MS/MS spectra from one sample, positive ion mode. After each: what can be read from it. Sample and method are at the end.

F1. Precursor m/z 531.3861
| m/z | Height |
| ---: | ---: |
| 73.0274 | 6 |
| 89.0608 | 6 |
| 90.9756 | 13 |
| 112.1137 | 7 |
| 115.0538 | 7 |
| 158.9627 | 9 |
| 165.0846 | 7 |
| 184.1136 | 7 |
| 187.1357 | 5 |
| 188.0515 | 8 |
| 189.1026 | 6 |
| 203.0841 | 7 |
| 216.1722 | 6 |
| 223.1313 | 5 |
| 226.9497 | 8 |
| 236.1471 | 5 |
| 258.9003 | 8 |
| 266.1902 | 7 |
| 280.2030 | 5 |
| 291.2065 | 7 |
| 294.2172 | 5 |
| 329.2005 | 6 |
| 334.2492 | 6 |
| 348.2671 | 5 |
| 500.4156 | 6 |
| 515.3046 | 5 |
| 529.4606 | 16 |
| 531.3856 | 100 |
Unknown. Observed at 24.0 min.

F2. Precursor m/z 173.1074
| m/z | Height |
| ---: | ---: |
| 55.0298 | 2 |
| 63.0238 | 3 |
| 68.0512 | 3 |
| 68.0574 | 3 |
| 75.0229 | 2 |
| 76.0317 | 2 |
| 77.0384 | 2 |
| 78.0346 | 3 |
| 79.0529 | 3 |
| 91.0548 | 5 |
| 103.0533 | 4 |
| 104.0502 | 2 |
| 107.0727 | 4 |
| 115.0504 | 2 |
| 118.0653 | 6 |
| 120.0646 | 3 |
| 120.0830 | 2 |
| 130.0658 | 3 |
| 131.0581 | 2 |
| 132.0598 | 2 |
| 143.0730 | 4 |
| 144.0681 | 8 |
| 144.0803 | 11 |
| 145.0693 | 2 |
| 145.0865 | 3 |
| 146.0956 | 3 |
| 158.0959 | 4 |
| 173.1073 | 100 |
The ion is C11H13N2+. Observed at 24.1 min.
Assigned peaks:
m/z 173.1073 C11H13N2+ precursor
m/z 146.0956 C10H12N+ (HCN lost)
m/z 144.0803 C10H10N+ (CH3N lost)
m/z 144.0681 C9H8N2+•
m/z 143.0730 C10H9N+•
m/z 130.0658 C9H8N+ (C2H5N lost)
m/z 118.0653 C8H8N+ (C3H5N lost)
m/z 107.0727 C7H9N+•
m/z 104.0502 C7H6N+ (C4H7N lost)
m/z 91.0548 C7H7+ (C4H6N2 lost)
m/z 78.0346 C5H4N+ (C6H9N lost)
m/z 77.0384 C6H5+ (C5H8N2 lost)
m/z 76.0317 C6H4+•
m/z 63.0238 C5H3+
m/z 55.0298 C2H3N2+

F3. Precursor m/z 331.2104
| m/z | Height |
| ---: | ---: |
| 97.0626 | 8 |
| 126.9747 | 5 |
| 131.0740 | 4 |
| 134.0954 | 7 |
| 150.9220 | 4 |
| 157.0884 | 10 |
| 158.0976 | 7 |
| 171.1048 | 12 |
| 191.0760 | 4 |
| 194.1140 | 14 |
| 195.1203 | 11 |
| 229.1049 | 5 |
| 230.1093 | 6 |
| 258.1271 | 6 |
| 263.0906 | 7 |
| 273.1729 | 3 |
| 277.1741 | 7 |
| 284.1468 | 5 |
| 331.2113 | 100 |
Unknown. Observed at 25.2 min.

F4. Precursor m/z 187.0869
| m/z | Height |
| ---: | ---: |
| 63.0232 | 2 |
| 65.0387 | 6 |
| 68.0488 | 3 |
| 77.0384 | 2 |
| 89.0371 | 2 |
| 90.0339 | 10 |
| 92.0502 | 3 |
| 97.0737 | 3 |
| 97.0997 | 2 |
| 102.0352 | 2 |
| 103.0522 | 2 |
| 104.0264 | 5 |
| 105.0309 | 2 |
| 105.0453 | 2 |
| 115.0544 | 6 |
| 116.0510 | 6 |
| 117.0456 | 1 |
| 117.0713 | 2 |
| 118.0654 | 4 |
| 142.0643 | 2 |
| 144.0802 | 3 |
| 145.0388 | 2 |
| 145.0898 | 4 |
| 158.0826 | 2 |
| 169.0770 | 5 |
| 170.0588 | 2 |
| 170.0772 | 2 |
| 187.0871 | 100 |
Ion C11H11N2O+, likely [M+H]+ of C11H10N2O; structure open. Observed at 25.3 min.
Possible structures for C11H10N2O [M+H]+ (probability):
Deoxyvasicinone, O=c1c2ccccc2nc2n1CCC2: 0.10
not listed: 0.90
Assigned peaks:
m/z 187.0871 C11H11N2O+ precursor
m/z 169.0770 C11H9N2+ (H2O lost)
m/z 145.0388 C8H5N2O+ (C3H6 lost)
m/z 144.0802 C10H10N+ (HNCO lost)
m/z 142.0643 C10H8N+ (CH3NO lost)
m/z 118.0654 C8H8N+ (C3H3NO lost)
m/z 117.0456 C7H5N2+ (C4H6O lost)
m/z 115.0544 C9H7+ (C2H4N2O lost)
m/z 105.0453 C6H5N2+ (C5H6O lost)
m/z 104.0264 C7H4O+•
m/z 92.0502 C6H6N+ (C5H5NO lost)
m/z 90.0339 C6H4N+ (C5H7NO lost)
m/z 77.0384 C6H5+
m/z 68.0488 C4H6N+
m/z 65.0387 C5H5+
m/z 63.0232 C5H3+

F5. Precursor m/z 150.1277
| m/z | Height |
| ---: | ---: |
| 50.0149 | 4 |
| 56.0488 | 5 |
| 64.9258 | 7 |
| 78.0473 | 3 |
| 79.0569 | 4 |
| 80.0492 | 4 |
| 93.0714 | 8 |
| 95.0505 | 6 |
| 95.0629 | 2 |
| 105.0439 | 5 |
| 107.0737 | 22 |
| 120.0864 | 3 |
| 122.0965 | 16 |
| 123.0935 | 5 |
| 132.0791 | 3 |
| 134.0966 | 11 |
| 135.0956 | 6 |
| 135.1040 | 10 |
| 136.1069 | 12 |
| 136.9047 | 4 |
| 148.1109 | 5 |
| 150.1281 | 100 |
The ion is C10H16N+. Observed at 27.2 min.
Assigned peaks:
m/z 150.1281 C10H16N+ precursor
m/z 135.1040 C9H13N+•
m/z 134.0966 C9H12N+ (CH4 lost)
m/z 122.0965 C8H12N+ (C2H4 lost)
m/z 107.0737 C7H9N+•
m/z 80.0492 C5H6N+ (C5H10 lost)
m/z 78.0473 C6H6+•
m/z 56.0488 C3H6N+ (C7H10 lost)
m/z 50.0149 C4H2+•

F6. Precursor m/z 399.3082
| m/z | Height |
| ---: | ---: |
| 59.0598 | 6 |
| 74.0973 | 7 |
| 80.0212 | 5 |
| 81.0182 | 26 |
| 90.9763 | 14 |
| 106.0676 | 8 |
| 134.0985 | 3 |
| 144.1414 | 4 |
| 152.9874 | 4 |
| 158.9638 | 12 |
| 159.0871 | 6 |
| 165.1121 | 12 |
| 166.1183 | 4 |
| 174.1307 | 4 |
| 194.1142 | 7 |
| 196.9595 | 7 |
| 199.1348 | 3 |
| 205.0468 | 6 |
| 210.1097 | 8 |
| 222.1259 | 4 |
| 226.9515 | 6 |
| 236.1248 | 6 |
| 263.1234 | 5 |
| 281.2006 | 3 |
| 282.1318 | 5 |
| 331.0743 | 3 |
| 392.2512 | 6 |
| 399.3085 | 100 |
No confident match or formula. Observed at 27.2 min.

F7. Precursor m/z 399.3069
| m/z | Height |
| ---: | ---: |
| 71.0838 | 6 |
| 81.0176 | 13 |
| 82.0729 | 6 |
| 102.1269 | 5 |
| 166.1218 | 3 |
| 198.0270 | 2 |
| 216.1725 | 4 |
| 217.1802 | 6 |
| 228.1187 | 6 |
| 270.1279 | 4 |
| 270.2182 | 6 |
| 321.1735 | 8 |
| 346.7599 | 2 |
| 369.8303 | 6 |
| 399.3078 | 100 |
Not annotated. Observed at 27.2 min.

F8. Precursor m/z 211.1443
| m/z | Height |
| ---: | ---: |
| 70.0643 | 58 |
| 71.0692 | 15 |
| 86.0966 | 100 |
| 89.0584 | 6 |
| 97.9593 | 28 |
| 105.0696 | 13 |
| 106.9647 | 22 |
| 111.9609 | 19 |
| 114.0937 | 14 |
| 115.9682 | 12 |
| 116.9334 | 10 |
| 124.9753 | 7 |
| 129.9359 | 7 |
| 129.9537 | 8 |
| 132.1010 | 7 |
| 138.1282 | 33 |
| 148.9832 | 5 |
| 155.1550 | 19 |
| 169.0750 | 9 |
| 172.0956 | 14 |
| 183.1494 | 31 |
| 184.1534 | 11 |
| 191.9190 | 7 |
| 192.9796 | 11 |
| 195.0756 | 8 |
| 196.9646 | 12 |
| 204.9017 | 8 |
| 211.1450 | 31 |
The ion is C11H19N2O2+. Class: Carboxylic acids and derivatives. Observed at 29.9 min.
Possible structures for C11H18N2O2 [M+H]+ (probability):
Cyclo(proline-leucine), CC(C)CC1NC(=O)C2CCCN2C1=O: 0.26
not listed: 0.74
Assigned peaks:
m/z 211.1450 C11H19N2O2+ precursor
m/z 183.1494 C10H19N2O+ (CO lost)
m/z 155.1550 C9H19N2+ (C2O2 lost)
m/z 138.1282 C9H16N+ (C2H3NO2 lost)
m/z 132.1010 C6H14NO2+ (C5H5N lost)
m/z 105.0696 C8H9+
m/z 86.0966 C5H12N+
m/z 70.0643 C4H8N+

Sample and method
Source: Pseudomonas aeruginosa
MS platform: timsTOF Pro
Study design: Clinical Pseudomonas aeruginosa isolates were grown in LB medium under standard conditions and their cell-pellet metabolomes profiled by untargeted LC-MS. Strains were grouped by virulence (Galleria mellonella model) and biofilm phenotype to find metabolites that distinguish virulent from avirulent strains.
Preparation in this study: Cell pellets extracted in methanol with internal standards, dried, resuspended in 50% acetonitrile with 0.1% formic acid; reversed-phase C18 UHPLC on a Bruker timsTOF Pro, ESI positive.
Sample: method: reversed-phase C18 LC-MS, ESI positive, timsTOF Pro; material: bacterial cell pellet; medium: LB medium; strain: isolate ESP046; extract: methanol; time: grown to OD600 about 2
Project: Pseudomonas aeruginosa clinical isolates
